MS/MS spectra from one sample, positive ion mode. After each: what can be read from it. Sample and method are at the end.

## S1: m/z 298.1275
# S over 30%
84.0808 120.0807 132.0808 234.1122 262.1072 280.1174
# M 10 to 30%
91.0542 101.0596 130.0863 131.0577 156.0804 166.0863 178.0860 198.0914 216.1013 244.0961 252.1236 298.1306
C14H20NO6+; most likely C14H19NO6 as [M+H]+. No structure assigned. Likely class: Carboxylic acids and derivatives. Confidence 0.95. It comes off at 31 s.
Structure candidates for C14H19NO6 [M+H]+, most likely first: 24% O=C(O)C(Cc1ccccc1)NCC1(O)OCC(O)C1O; 19% O=C(O)C(Cc1ccccc1)NCC(=O)C(O)C(O)CO; 57% other
Fragment ions: m/z 84.0808 C5H10N+; m/z 91.0542 C7H7+; m/z 101.0596 C5H9O2+; m/z 120.0807 C8H10N+; m/z 130.0863 C6H12NO2+; m/z 132.0808 C9H10N+; m/z 156.0804 C11H10N+; m/z 166.0863 C9H12NO2+; m/z 178.0860 C10H12NO2+; m/z 198.0914 C13H12NO+; m/z 216.1013 C13H14NO2+; m/z 234.1122 C13H16NO3+; m/z 244.0961 C14H14NO3+; m/z 252.1236 C13H18NO4+; m/z 262.1072 C14H16NO4+; m/z 280.1174 C14H18NO5+; m/z 298.1306 C14H20NO6+ (precursor)

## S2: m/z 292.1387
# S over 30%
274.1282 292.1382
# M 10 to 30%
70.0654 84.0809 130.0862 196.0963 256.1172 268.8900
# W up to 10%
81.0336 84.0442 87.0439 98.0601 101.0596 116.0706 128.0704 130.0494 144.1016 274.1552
Ion formula C12H22NO7+; adduct and structure open. Confidence 0.96. It comes off at 21 s.
Fragment ions: m/z 70.0654 C4H8N+; m/z 81.0336 C5H5O+; m/z 84.0442 C4H6NO+; m/z 84.0809 C5H10N+; m/z 87.0439 C4H7O2+; m/z 98.0601 C5H8NO+; m/z 101.0596 C5H9O2+; m/z 116.0706 C5H10NO2+; m/z 128.0704 C6H10NO2+; m/z 130.0494 C5H8NO3+; m/z 130.0862 C6H12NO2+; m/z 144.1016 C7H14NO2+; m/z 196.0963 C10H14NO3+; m/z 256.1172 C12H18NO5+; m/z 274.1282 C12H20NO6+; m/z 292.1382 C12H22NO7+ (precursor)

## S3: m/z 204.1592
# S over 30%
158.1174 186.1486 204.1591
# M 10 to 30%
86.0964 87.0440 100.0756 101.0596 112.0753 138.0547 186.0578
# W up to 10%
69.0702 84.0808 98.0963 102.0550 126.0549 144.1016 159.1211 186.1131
C10H22NO3+; most likely C10H21NO3 as [M+H]+. No structure assigned. Confidence 0.95. It comes off at 30 s.
Fragment ions: m/z 69.0702 C5H9+; m/z 84.0808 C5H10N+; m/z 86.0964 C5H12N+; m/z 87.0440 C4H7O2+; m/z 98.0963 C6H12N+; m/z 100.0756 C5H10NO+; m/z 101.0596 C5H9O2+; m/z 102.0550 C4H8NO2+; m/z 112.0753 C6H10NO+; m/z 144.1016 C7H14NO2+; m/z 158.1174 C8H16NO2+; m/z 186.1486 C10H20NO2+; m/z 204.1591 C10H22NO3+ (precursor)

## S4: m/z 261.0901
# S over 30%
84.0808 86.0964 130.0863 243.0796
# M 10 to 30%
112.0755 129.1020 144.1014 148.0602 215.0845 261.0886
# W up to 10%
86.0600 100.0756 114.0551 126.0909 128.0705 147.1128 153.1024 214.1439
C10H17N2O4S+; most likely C10H16N2O4S as [M+H]+. No structure assigned. Confidence 0.94. It comes off at 29 s.
Structure candidates for C10H16N2O4S [M+H]+, most likely first: 50% Biotin sulfoxide, O=C(O)CCCCC1C2NC(=O)NC2C[S+]1[O-]; 4% O=C(O)CCCCC1SC(O)C2NC(=O)NC12; 3% O=C(O)CCCCC1SCC2(O)NC(=O)NC12; 3% O=C(O)CSCC(=O)NC1CCCCNC1=O; 40% other
Fragment ions: m/z 84.0808 C5H10N+; m/z 86.0600 C4H8NO+; m/z 86.0964 C5H12N+; m/z 100.0756 C5H10NO+; m/z 112.0755 C6H10NO+; m/z 114.0551 C5H8NO2+; m/z 126.0909 C7H12NO+; m/z 128.0705 C6H10NO2+; m/z 129.1020 C6H13N2O+; m/z 130.0863 C6H12NO2+; m/z 144.1014 C7H14NO2+; m/z 147.1128 C6H15N2O2+; m/z 148.0602 C5H10NO4+; m/z 153.1024 C8H13N2O+; m/z 215.0845 C9H15N2O2S+; m/z 243.0796 C10H15N2O3S+; m/z 261.0886 C10H17N2O4S+ (precursor)

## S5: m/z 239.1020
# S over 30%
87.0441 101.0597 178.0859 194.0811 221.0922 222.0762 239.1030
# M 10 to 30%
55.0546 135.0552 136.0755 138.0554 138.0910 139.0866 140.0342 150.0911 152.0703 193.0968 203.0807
Ion formula C11H15N2O4+; adduct and structure open. Confidence 0.99. It comes off at 26 s.
Fragment ions: m/z 55.0546 C4H7+; m/z 87.0441 C4H7O2+; m/z 101.0597 C5H9O2+; m/z 135.0552 C7H7N2O+; m/z 136.0755 C8H10NO+; m/z 138.0554 C7H8NO2+; m/z 138.0910 C8H12NO+; m/z 139.0866 C7H11N2O+; m/z 140.0342 C6H6NO3+; m/z 150.0911 C9H12NO+; m/z 152.0703 C8H10NO2+; m/z 178.0859 C10H12NO2+; m/z 193.0968 C10H13N2O2+; m/z 194.0811 C10H12NO3+; m/z 203.0807 C11H11N2O2+; m/z 221.0922 C11H13N2O3+; m/z 222.0762 C11H12NO4+; m/z 239.1030 C11H15N2O4+ (precursor)

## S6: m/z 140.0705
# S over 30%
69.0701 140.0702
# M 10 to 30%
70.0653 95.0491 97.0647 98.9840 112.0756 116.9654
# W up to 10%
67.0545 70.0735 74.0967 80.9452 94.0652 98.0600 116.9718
Ion formula C7H10NO2+; adduct and structure open. Confidence 0.99. It comes off at 38 s.
Fragment ions: m/z 67.0545 C5H7+; m/z 69.0701 C5H9+; m/z 70.0653 C4H8N+; m/z 94.0652 C6H8N+; m/z 95.0491 C6H7O+; m/z 97.0647 C6H9O+; m/z 112.0756 C6H10NO+; m/z 140.0702 C7H10NO2+ (precursor)

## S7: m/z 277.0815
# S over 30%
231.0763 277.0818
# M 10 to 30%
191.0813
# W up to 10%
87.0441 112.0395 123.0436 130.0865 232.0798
C13H13N2O5+; most likely C13H12N2O5 as [M+H]+. No structure assigned. Confidence 0.75. It comes off at 38 s.
Fragment ions: m/z 112.0395 C5H6NO2+; m/z 191.0813 C10H11N2O2+; m/z 231.0763 C12H11N2O3+; m/z 277.0818 C13H13N2O5+ (precursor)

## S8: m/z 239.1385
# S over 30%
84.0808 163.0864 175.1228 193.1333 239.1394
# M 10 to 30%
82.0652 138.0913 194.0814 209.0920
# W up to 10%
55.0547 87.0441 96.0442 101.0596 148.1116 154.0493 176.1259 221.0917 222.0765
Tentative composition C12H19N2O3+. Confidence 0.70. It comes off at 34 s.
Fragment ions: m/z 55.0547 C4H7+; m/z 82.0652 C5H8N+; m/z 84.0808 C5H10N+; m/z 87.0441 C4H7O2+; m/z 96.0442 C5H6NO+; m/z 101.0596 C5H9O2+; m/z 138.0913 C8H12NO+; m/z 148.1116 C10H14N+; m/z 154.0493 C7H8NO3+; m/z 163.0864 C9H11N2O+; m/z 175.1228 C11H15N2+; m/z 193.1333 C11H17N2O+; m/z 194.0814 C10H12NO3+; m/z 209.0920 C10H13N2O3+; m/z 239.1394 C12H19N2O3+ (precursor)

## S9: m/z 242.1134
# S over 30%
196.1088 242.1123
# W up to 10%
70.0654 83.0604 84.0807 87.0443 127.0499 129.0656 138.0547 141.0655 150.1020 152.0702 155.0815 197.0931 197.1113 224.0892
C10H16N3O4+; most likely C10H15N3O4 as [M+H]+. No structure assigned. Likely class: Carboxylic acids and derivatives. Confidence 0.95. It comes off at 22 s.
Structure candidates for C10H15N3O4 [M+H]+, most likely first: 6% CCC(NC(Cc1cnc[nH]1)C(=O)O)C(=O)O; 3% 2-imino-3-methylene-5-(carboxy-threoninyl)pyrrolidine, C=C1CC(C(=O)NC(C(=O)O)C(C)O)NC1=N; 3% NC1CCC(=O)N2CCCC(C(=O)O)N2C1=O; 88% other
Fragment ions: m/z 70.0654 C4H8N+; m/z 83.0604 C4H7N2+; m/z 84.0807 C5H10N+; m/z 87.0443 C4H7O2+; m/z 141.0655 C6H9N2O2+; m/z 150.1020 C8H12N3+; m/z 152.0702 C8H10NO2+; m/z 155.0815 C7H11N2O2+; m/z 196.1088 C9H14N3O2+; m/z 242.1123 C10H16N3O4+ (precursor)

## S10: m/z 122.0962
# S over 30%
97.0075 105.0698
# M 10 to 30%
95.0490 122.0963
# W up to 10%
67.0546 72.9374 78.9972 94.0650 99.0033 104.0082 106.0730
Ion formula C8H12N+; adduct and structure open. Likely class: Benzene and substituted derivatives. Confidence 1.00. It comes off at 39 s.
Fragment ions: m/z 67.0546 C5H7+; m/z 105.0698 C8H9+; m/z 122.0963 C8H12N+ (precursor)

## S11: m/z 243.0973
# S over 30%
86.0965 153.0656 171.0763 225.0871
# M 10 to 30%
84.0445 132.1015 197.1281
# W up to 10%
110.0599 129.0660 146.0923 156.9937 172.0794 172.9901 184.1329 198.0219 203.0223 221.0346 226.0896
Ion formula C10H15N2O5+; adduct and structure open. Confidence 0.94. It comes off at 41 s.
Fragment ions: m/z 84.0445 C4H6NO+; m/z 86.0965 C5H12N+; m/z 110.0599 C6H8NO+; m/z 153.0656 C7H9N2O2+; m/z 171.0763 C7H11N2O3+; m/z 225.0871 C10H13N2O4+

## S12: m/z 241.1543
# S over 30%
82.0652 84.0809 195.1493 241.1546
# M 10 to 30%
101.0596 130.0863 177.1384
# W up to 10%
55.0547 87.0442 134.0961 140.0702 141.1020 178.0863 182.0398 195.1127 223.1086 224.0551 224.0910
C12H21N2O3+; most likely C12H20N2O3 as [M+H]+. No structure assigned. Confidence 0.84. It comes off at 32 s.
Fragment ions: m/z 55.0547 C4H7+; m/z 82.0652 C5H8N+; m/z 84.0809 C5H10N+; m/z 87.0442 C4H7O2+; m/z 101.0596 C5H9O2+; m/z 130.0863 C6H12NO2+; m/z 134.0961 C9H12N+; m/z 140.0702 C7H10NO2+; m/z 141.1020 C7H13N2O+; m/z 177.1384 C11H17N2+; m/z 178.0863 C10H12NO2+; m/z 195.1127 C10H15N2O2+; m/z 195.1493 C11H19N2O+; m/z 241.1546 C12H21N2O3+ (precursor)

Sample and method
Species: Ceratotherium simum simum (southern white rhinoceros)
Mass spectrometer: Q Exactive
Sample metadata: latitude and longitude as deposited: 32.88 N, 117.23 W; method: C18 reverse phase, positive ESI, Q Exactive; setting: zoo; health: healthy; sex: female; extract: methanol-water (1:1); material: feces
Data set: SD Zoo - Rhino fecal samples 2019
Tags: Rhino, fecal
Repository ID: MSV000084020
